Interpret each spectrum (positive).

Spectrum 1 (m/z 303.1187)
HIGH (> 30 %): [200.1153,303.1185 [C12H19N2O7+ precursor]]
MID (5–30 %): [244.1052 [C10H16N2O5+•],288.0949 [C11H16N2O7+•]]
LOW (≤ 5 %): [151.0864 [C8H11N2O+ loss of C4H8O6],185.0921 [C8H13N2O3+ loss of C4H6O4],242.0883,257.1127 [C11H17N2O5+ loss of CH2O2],267.0975 [C12H15N2O5+ loss of 2 H2O]]
Ion C12H19N2O7+, likely [M+H]+ of C12H18N2O7; structure open. Class: Carboxylic acids and derivatives. Estimated probability 0.98. RT 23 s.
Ranked candidates for C12H18N2O7 [M+H]+: Mycosporine-2-glycine, COC1=C(NCC(=O)O)CC(O)(CO)CC1=NCC(=O)O (35%) | CNC1=C(OC)C(=NC(C(=O)O)C(=O)O)CC(O)(CO)C1 (in silico) (5%) | CCN=C1CC(O)(C(=O)O)C(O)C(NCC(=O)O)=C1OC (in silico) (3%) | not listed (57%)

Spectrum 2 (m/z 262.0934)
HIGH (> 30 %): [85.0285 [C4H5O2+ loss of C7H7N5O],177.0656 [C9H9N2O2+ loss of C2H3N3O],202.0607 [C10H8N3O2+ loss of CH4N2O],244.0827 [C11H10N5O2+ loss of H2O],262.0932 [C11H12N5O3+ precursor]]
MID (5–30 %): [60.0560,86.0349,138.0660 [C6H8N3O+ loss of C5H4N2O2],140.0816,165.0658 [C8H9N2O2+ loss of C3H3N3O],174.0661 [C9H8N3O+ loss of C2H4N2O2],201.0767 [C10H9N4O+ loss of CH3NO2],203.0417,227.0563 [C11H7N4O2+ loss of H2O + NH3]]
Ion formula C11H12N5O3+; adduct and structure open. Estimated probability 1.00. RT 24 s.

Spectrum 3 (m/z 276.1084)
HIGH (> 30 %): [202.0608 [C10H8N3O2+ loss of C2H6N2O],244.0827 [C11H10N5O2+ loss of CH4O],262.0933 [C11H12N5O3+ loss of CH2],276.1090 [C12H14N5O3+ precursor]]
MID (5–30 %): [85.0285 [C4H5O2+ loss of C8H9N5O],148.0629,159.0553 [C9H7N2O+ loss of C3H7N3O2],174.0661 [C9H8N3O+ loss of C3H6N2O2],176.0816 [C9H10N3O+ loss of C3H4N2O2],191.0812 [C10H11N2O2+ loss of C2H3N3O],201.0768 [C10H9N4O+ loss of C2H5NO2],227.0564 [C11H7N4O2+ loss of CH7NO],233.0669 [C10H9N4O3+ loss of C2H5N]]
LOW (≤ 5 %): [234.0868 [C11H12N3O3+ loss of CH2N2]]
Ion C12H14N5O3+, likely [M+H]+ of C12H13N5O3; structure open. Estimated probability 0.91. RT 27 s.

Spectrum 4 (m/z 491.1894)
HIGH (> 30 %): [246.0984 [C11H12N5O2+]]
MID (5–30 %): [187.0500 [C10H7N2O2+],203.0925 [C10H11N4O+],217.0719 [C10H9N4O2+],229.0719 [C11H9N4O2+]]
Ion formula C22H23N10O4+; adduct and structure open. Estimated probability 0.98. RT 27 s.

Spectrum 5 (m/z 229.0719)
HIGH (> 30 %): [187.0500 [C10H7N2O2+ loss of CH2N2],229.0718 [C11H9N4O2+ precursor]]
MID (5–30 %): [159.0551 [C9H7N2O+ loss of C2H2N2O]]
Ion C11H9N4O2+, likely [M+H]+ of C11H8N4O2; structure open. Estimated probability 0.97. RT 27 s.

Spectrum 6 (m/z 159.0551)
HIGH (> 30 %): [131.0603 [C8H7N2+ loss of CO],159.0553 [C9H7N2O+ precursor]]
MID (5–30 %): [104.0494 [C7H6N+ loss of C2HNO]]
LOW (≤ 5 %): [132.0443 [C8H6NO+ loss of HCN]]
Ion formula C9H7N2O+; adduct and structure open. Estimated probability 1.00. RT 27 s.

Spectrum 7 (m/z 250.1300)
HIGH (> 30 %): [122.0711 [C6H8N3+ loss of C5H8N2O2],157.1083 [C6H13N4O+ loss of C5H3NO]]
MID (5–30 %): [80.0496 [C5H6N+ loss of C6H10N4O2],110.0712 [C5H8N3+ loss of C6H8N2O2],139.0976 [C6H11N4+ loss of C5H5NO2],140.0816 [C6H10N3O+ loss of C5H6N2O],183.0875 [C7H11N4O2+ loss of C4H5N],250.1297 [C11H16N5O2+ precursor]]
LOW (≤ 5 %): [94.0287 [C5H4NO+ loss of C6H12N4O],97.0760 [C5H9N2+ loss of C6H7N3O2]]
Ion formula C11H16N5O2+; adduct and structure open. Another ion of the same compound would help confirm this. Estimated probability 0.98. RT 28 s.

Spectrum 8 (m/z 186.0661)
HIGH (> 30 %): [186.0660 [C10H8N3O+ precursor]]
MID (5–30 %): [131.0603 [C8H7N2+ loss of C2HNO],143.0602 [C9H7N2+ loss of HNCO],158.0712 [C9H8N3+ loss of CO],159.0552 [C9H7N2O+ loss of HCN]]
LOW (≤ 5 %): [104.0493 [C7H6N+ loss of C3H2N2O],116.0495 [C8H6N+ loss of C2H2N2O],117.0571,127.0322,134.0600,144.0445 [C9H6NO+ loss of CH2N2],157.0636,161.0709,168.0551 [C10H6N3+ loss of H2O]]
Ion formula C10H8N3O+; adduct and structure open. Estimated probability 1.00. RT 30 s.

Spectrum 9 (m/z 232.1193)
HIGH (> 30 %): [122.0711 [C6H8N3+ loss of C5H6N2O]]
MID (5–30 %): [80.0496 [C5H6N+ loss of C6H8N4O],110.0712 [C5H8N3+ loss of C6H6N2O],139.0976 [C6H11N4+ loss of C5H3NO]]
LOW (≤ 5 %): [232.1191 [C11H14N5O+ precursor]]
Ion formula C11H14N5O+; adduct and structure open. Class: Carboxylic acids and derivatives. Estimated probability 1.00. RT 30 s.

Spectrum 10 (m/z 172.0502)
HIGH (> 30 %): [145.0395 [C8H5N2O+ loss of HCN],172.0504 [C9H6N3O+ precursor]]
MID (5–30 %): [83.0366,113.0596,117.0446 [C7H5N2+ loss of C2HNO],118.0288 [C7H4NO+ loss of C2H2N2],144.0555 [C8H6N3+ loss of CO],163.0502]
Ion formula C9H6N3O+; adduct and structure open. Estimated probability 0.99. RT 31 s.

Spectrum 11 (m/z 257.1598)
HIGH (> 30 %): [83.0492 [C5H7O+ loss of C6H14N4O2],158.0923 [C6H12N3O2+ loss of C5H9NO],175.1188 [C6H15N4O2+ loss of C5H6O],257.1607 [C11H21N4O3+ precursor]]
MID (5–30 %): [60.0560,70.0654 [C4H8N+ loss of C7H13N3O3],72.0810 [C4H10N+ loss of C7H11N3O3],112.0867 [C5H10N3+ loss of C6H11NO3],114.1025 [C5H12N3+ loss of C6H9NO3],115.0864 [C5H11N2O+ loss of C6H10N2O2],116.0707 [C5H10NO2+ loss of C6H11N3O],197.1284 [C10H17N2O2+ loss of CH4N2O],198.1122 [C10H16NO3+ loss of CH5N3],240.1341 [C11H18N3O3+ loss of NH3]]
Ion C11H21N4O3+, likely [M+H]+ of C11H20N4O3; structure open. Class: Carboxylic acids and derivatives. Estimated probability 0.96. RT 32 s.

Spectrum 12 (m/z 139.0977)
HIGH (> 30 %): [96.0555 [C4H6N3+ loss of C2H5N],122.0711 [C6H8N3+ loss of NH3]]
MID (5–30 %): [80.0496 [C5H6N+ loss of CH5N3],139.0976 [C6H11N4+ precursor]]
Ion C6H11N4+, likely [M+H]+ of C6H10N4; structure open. Estimated probability 0.85. RT 34 s.

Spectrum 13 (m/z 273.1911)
HIGH (> 30 %): [172.1079 [C7H14N3O2+ loss of C5H11NO],273.1919 [C12H25N4O3+ precursor]]
MID (5–30 %): [84.0808 [C5H10N+ loss of C7H15N3O3],126.1025 [C6H12N3+ loss of C6H13NO3],127.0865 [C6H11N2O+ loss of C6H14N2O2],129.1021 [C6H13N2O+ loss of C6H12N2O2],130.0861 [C6H12NO2+ loss of C6H13N3O],144.1130 [C6H14N3O+ loss of C6H11NO2],189.1344 [C7H17N4O2+ loss of C5H8O],256.1653 [C12H22N3O3+ loss of NH3]]
LOW (≤ 5 %): [57.0704 [C4H9+],85.0648 [C5H9O+ loss of C7H16N4O2],86.0965 [C5H12N+ loss of C7H13N3O3],102.0912 [C5H12NO+ loss of C7H13N3O2]]
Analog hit: Arg-C5:0 | CCCCC(=O)NC(CCCN=C(N)N)C(=O)O | [M+H]+ | delta +14.0157 | +CH2. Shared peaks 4, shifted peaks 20. That gives C12H24N4O3 ([M+H]+). Most simply one more CH2 (methylated form or homolog), position undetermined. The scaffold is a hypothesis. RT 37 s.

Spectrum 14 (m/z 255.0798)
HIGH (> 30 %): [165.0368 [C9H9OS+ loss of C2H6N2O2],209.0742 [C10H13N2OS+ loss of CH2O2],255.0796 [C11H15N2O3S+ precursor]]
MID (5–30 %): [85.0397 [C3H5N2O+ loss of C8H10O2S],135.0676 [C8H9NO+•],141.0367 [C7H9OS+ loss of C4H6N2O2],153.0367 [C8H9OS+ loss of C3H6N2O2],169.0316 [C8H9O2S+ loss of C3H6N2O],182.0633 [C9H12NOS+ loss of C2H3NO2],192.0476 [C10H10NOS+ loss of CH5NO2],193.0315 [C10H9O2S+ loss of CH6N2O],211.0422 [C10H11O3S+ loss of CH4N2]]
LOW (≤ 5 %): [238.0531 [C11H12NO3S+ loss of NH3]]
Ion C11H15N2O3S+, likely [M+H]+ of C11H14N2O3S; structure open. Class: Carboxylic acids and derivatives. Estimated probability 0.98. RT 38 s.
Ranked candidates for C11H14N2O3S [M+H]+: CSc1cc(CC(N=CN)C(=O)O)ccc1O (in silico) (11%) | not listed (89%)

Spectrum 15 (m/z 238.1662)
HIGH (> 30 %): [86.0965 [C5H12N+ loss of C6H8N4O],128.1181 [C6H14N3+ loss of C5H6N2O],129.1021 [C6H13N2O+ loss of C5H7N3],145.1447 [C6H17N4+ loss of C5H3NO],238.1661 [C11H20N5O+ precursor]]
MID (5–30 %): [68.0498 [C4H6N+ loss of C7H14N4O],73.0398 [C2H5N2O+ loss of C9H15N3],94.0287 [C5H4NO+ loss of C6H16N4],112.0756 [C6H10NO+ loss of C5H10N4],171.1238 [C7H15N4O+ loss of C4H5N],196.1443 [C10H18N3O+ loss of CH2N2],221.1396]
LOW (≤ 5 %): [103.1228 [C5H15N2+ loss of C6H5N3O],179.1177 [C10H15N2O+ loss of CH5N3]]
Ion C11H20N5O+, likely [M+H]+ of C11H19N5O; structure open. Estimated probability 0.98. RT 39 s.
Ranked candidates for C11H19N5O [M+H]+: N=C(N)NCCCCCNC(=O)c1ccc[nH]1 (in silico) (20%) | not listed (80%)

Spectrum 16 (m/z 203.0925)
HIGH (> 30 %): [203.0927 [C10H11N4O+ precursor]]
MID (5–30 %): [118.0651 [C8H8N+ loss of C2H3N3O],133.0760 [C8H9N2+ loss of C2H2N2O],144.0444 [C9H6NO+ loss of CH5N3],158.0712 [C9H8N3+ loss of CH3NO],160.0869 [C9H10N3+ loss of HNCO],161.0709 [C9H9N2O+ loss of CH2N2],186.0661 [C10H8N3O+ loss of NH3]]
LOW (≤ 5 %): [60.0561,106.0650 [C7H8N+ loss of C3H3N3O],112.0505 [C4H6N3O+ loss of C6H5N],131.0605 [C8H7N2+ loss of C2H4N2O],175.0975 [C9H11N4+ loss of CO],185.0822 [C10H9N4+ loss of H2O]]
Ion formula C10H11N4O+; adduct and structure open. Estimated probability 1.00. RT 42 s.

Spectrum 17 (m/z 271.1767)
HIGH (> 30 %): [271.1765 [C12H23N4O3+ precursor]]
MID (5–30 %): [70.0653 [C4H8N+],83.0492 [C5H7O+ loss of C7H16N4O2],84.0807,97.0648 [C6H9O+ loss of C6H14N4O2],115.0866 [C5H11N2O+ loss of C7H12N2O2],116.0703 [C5H10NO2+ loss of C7H13N3O],122.0712,158.0924 [C6H12N3O2+ loss of C6H11NO],175.1187 [C6H15N4O2+ loss of C6H8O],184.0716 [C7H10N3O3+ loss of C5H13N],189.1342,212.1279 [C11H18NO3+ loss of CH5N3],254.1501 [C12H20N3O3+ loss of NH3]]
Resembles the [M+H]+ spectrum of FA 8:1 amide of arginine (m/z 299.2078); the precursor differs by -C2H4. 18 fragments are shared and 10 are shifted. Likely C12H22N4O3, observed as [M+H]+. Treat the relationship as a lead only. RT 46 s.

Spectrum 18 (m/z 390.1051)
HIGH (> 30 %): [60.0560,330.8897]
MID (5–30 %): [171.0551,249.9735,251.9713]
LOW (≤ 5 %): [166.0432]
No annotation. RT 48 s.

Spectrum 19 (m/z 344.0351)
HIGH (> 30 %): [68.0498 [C4H6N+],110.0712 [C5H8N3+],126.0660 [C5H8N3O+],138.0660 [C6H8N3O+],238.9814 [C9H8BrN2O+ loss of C2H7N3O2],344.0358 [C11H15BrN5O3+ precursor]]
MID (5–30 %): [60.0560,155.0924 [C6H11N4O+ loss of C5H4BrNO2],171.9391 [C5H3BrNO+ loss of C6H12N4O2],265.9926 [C10H9BrN3O+ loss of CH6N2O2],266.9757 [C10H8BrN2O2+ loss of CH7N3O],284.0032 [C10H11BrN3O2+ loss of CH4N2O],326.0254 [C11H13BrN5O2+ loss of H2O],327.0089 [C11H12BrN4O3+ loss of NH3]]
Ion C11H15BrN5O3+, likely [M+H]+ of C11H14BrN5O3; structure open. Class: Carboxylic acids and derivatives. Estimated probability 0.97. RT 49 s.

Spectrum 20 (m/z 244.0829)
HIGH (> 30 %): [85.0284 [C4H5O2+ loss of C7H5N5],185.0806,202.0608 [C10H8N3O2+ loss of CH2N2],244.0827 [C11H10N5O2+ precursor]]
MID (5–30 %): [60.0811,83.0492 [C5H7O+ loss of C6H3N5O],101.0597,128.1068,141.0478,174.0662 [C9H8N3O+ loss of C2H2N2O],200.1210,201.0770 [C10H9N4O+ loss of HNCO],217.0715 [C10H9N4O2+ loss of HCN],227.0566 [C11H7N4O2+ loss of NH3]]
Ion C11H10N5O2+, likely [M+H]+ of C11H9N5O2; structure open. Estimated probability 0.93. RT 49 s.

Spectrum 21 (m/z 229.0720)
HIGH (> 30 %): [187.0500 [C10H7N2O2+ loss of CH2N2],229.0719 [C11H9N4O2+ precursor]]
MID (5–30 %): [58.0656,86.0965,116.0705,131.0603 [C8H7N2+ loss of C3H2N2O2],159.0552 [C9H7N2O+ loss of C2H2N2O]]
Ion C11H9N4O2+, likely [M+H]+ of C11H8N4O2; structure open. Estimated probability 0.97. RT 50 s.

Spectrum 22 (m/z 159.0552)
HIGH (> 30 %): [131.0603 [C8H7N2+ loss of CO],159.0552 [C9H7N2O+ precursor]]
MID (5–30 %): [104.0494 [C7H6N+ loss of C2HNO],132.0806]
LOW (≤ 5 %): [132.0444 [C8H6NO+ loss of HCN],141.1104,146.0473]
Ion formula C9H7N2O+; adduct and structure open. Estimated probability 1.00. RT 52 s.

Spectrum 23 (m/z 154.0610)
HIGH (> 30 %): [94.0399 [C4H4N3+ loss of C2H4O2],140.0453 [C5H6N3O2+ loss of CH2],154.0609 [C6H8N3O2+ precursor]]
MID (5–30 %): [112.0504 [C4H6N3O+ loss of C2H2O]]
Ion C6H8N3O2+, likely [M+H]+ of C6H7N3O2; structure open. Class: Diazines. Estimated probability 0.97. RT 52 s.
Ranked candidates for C6H7N3O2 [M+H]+: methyl 2-aminopyrimidine-4-carboxylate, COC(=O)c1ccnc(N)n1 (35%) | Methyl 3-aminopyrazine-2-carboxylic acid, COC(=O)c1nccnc1N (13%) | not listed (52%)

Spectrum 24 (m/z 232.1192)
HIGH (> 30 %): [122.0711 [C6H8N3+ loss of C5H6N2O]]
MID (5–30 %): [80.0496 [C5H6N+ loss of C6H8N4O],94.0287 [C5H4NO+ loss of C6H10N4],110.0712 [C5H8N3+ loss of C6H6N2O],139.0976 [C6H11N4+ loss of C5H3NO],232.1191 [C11H14N5O+ precursor]]
Ion formula C11H14N5O+; adduct and structure open. Class: Carboxylic acids and derivatives. Estimated probability 1.00. RT 56 s.

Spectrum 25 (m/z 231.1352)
HIGH (> 30 %): [148.0867 [C8H10N3+ loss of C3H5N3],162.1024 [C9H12N3+ loss of C2H3N3],172.0867 [C10H10N3+ loss of CH5N3],189.1132 [C10H13N4+ loss of CH2N2],214.1084 [C11H12N5+ loss of NH3],231.1350 [C11H15N6+ precursor]]
MID (5–30 %): [84.0556 [C3H6N3+ loss of C8H9N3],147.0913 [C9H11N2+ loss of C2H4N4],197.0818,202.0952,215.1053,216.1116]
LOW (≤ 5 %): [94.0288,122.0711 [C6H8N3+ loss of C5H7N3]]
Ion C11H15N6+, likely [M+H]+ of C11H14N6; structure open. Estimated probability 0.94. RT 57 s.

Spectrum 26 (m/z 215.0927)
HIGH (> 30 %): [215.0927 [C11H11N4O+ precursor]]
MID (5–30 %): [173.0706 [C10H9N2O+ loss of CH2N2],173.0826 [C9H9N4+ loss of C2H2O],187.0972 [C10H11N4+ loss of CO]]
LOW (≤ 5 %): [86.0964,96.0555 [C4H6N3+ loss of C7H5NO],122.0708 [C6H8N3+ loss of C5H3NO],132.0441 [C8H6NO+ loss of C3H5N3],145.0758 [C9H9N2+ loss of C2H2N2O],146.0711 [C8H8N3+ loss of C3H3NO],159.0550 [C9H7N2O+ loss of C2H4N2],170.0710 [C10H8N3+ loss of CH3NO],171.0665 [C9H7N4+ loss of C2H4O],187.0609 [C9H7N4O+ loss of C2H4]]
Ion formula probably C11H11N4O+. Estimated probability 0.83. RT 57 s.

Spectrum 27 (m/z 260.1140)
HIGH (> 30 %): [201.0655 [C11H9N2O2+ loss of CH5N3],217.1080 [C11H13N4O+ loss of HNCO],231.0874 [C11H11N4O2+ loss of CH3N],231.1350,243.0875 [C12H11N4O2+ loss of NH3],243.1349,260.1140 [C12H14N5O2+ precursor]]
MID (5–30 %): [172.0867 [C10H10N3+ loss of C2H4N2O2],189.0654 [C10H9N2O2+ loss of C2H5N3],189.1131 [C10H13N4+ loss of C2HNO2],190.0971 [C10H12N3O+ loss of C2H2N2O],200.0815 [C11H10N3O+ loss of CH4N2O],201.1130 [C11H13N4+ loss of CHNO2],207.0762]
Ion C12H14N5O2+, likely [M+H]+ of C12H13N5O2; structure open. Estimated probability 0.95. RT 58 s.
Ranked candidates for C12H13N5O2 [M+H]+: Cc1cc2c([nH]1)C(=O)NCCC2=C1N=C(N)NC1=O (44%) | not listed (56%)

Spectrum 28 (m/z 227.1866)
HIGH (> 30 %): [83.0492 [C5H7O+ loss of C6H16N4],129.1021 [C6H13N2O+ loss of C5H10N2],227.1865 [C11H23N4O+ precursor]]
MID (5–30 %): [73.0398 [C2H5N2O+ loss of C9H18N2],86.0965 [C5H12N+ loss of C6H11N3O],111.0915 [C6H11N2+ loss of C5H12N2O],128.1181 [C6H14N3+ loss of C5H9NO],168.1382 [C10H18NO+ loss of CH5N3],185.1646 [C10H21N2O+ loss of CH2N2],199.9525,210.1599 [C11H20N3O+ loss of NH3]]
LOW (≤ 5 %): [55.0547 [C4H7+ loss of C7H16N4O],112.0756 [C6H10NO+ loss of C5H13N3]]
Ion C11H23N4O+, likely [M+H]+ of C11H22N4O; structure open. Estimated probability 0.98. RT 60 s.
Ranked candidates for C11H22N4O [M+H]+: CC(C)=CC(=O)NCCCCCNC(=N)N (in silico) (15%) | not listed (85%)

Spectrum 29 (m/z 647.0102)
HIGH (> 30 %): [294.9823 [C10H8BrN4O2+],324.0087 [C11H11BrN5O2+]]
MID (5–30 %): [202.0847,242.9754 [C8H8BrN2O2+],245.0907,253.9922 [C9H9BrN3O+],270.9709 [C9H8BrN2O3+]]
Ion formula C22H21Br2N10O4+; adduct and structure open. Class: Pyrroloazepines. Estimated probability 0.98. RT 61 s.

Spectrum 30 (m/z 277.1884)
HIGH (> 30 %): [189.1133 [C10H13N4+ loss of C2H8N4],201.1132,218.1399 [C11H16N5+ loss of CH5N3],260.1617 [C12H18N7+ loss of NH3],277.1882 [C12H21N8+ precursor]]
MID (5–30 %): [60.0561,98.0712 [C4H8N3+ loss of C8H13N5],134.0711 [C7H8N3+ loss of C5H13N5],136.0868 [C7H10N3+ loss of C5H11N5],148.0868 [C8H10N3+ loss of C4H11N5],165.1135 [C8H13N4+ loss of C4H8N4],231.1351 [C11H15N6+ loss of CH6N2],243.1351,248.1615 [C11H18N7+ loss of CH3N]]
Ion C12H21N8+, likely [M+H]+ of C12H20N8; structure open. Estimated probability 0.97. RT 62 s.

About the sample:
Source given for the study: environmental samples
Mass spectrometer: Q Exactive
Method: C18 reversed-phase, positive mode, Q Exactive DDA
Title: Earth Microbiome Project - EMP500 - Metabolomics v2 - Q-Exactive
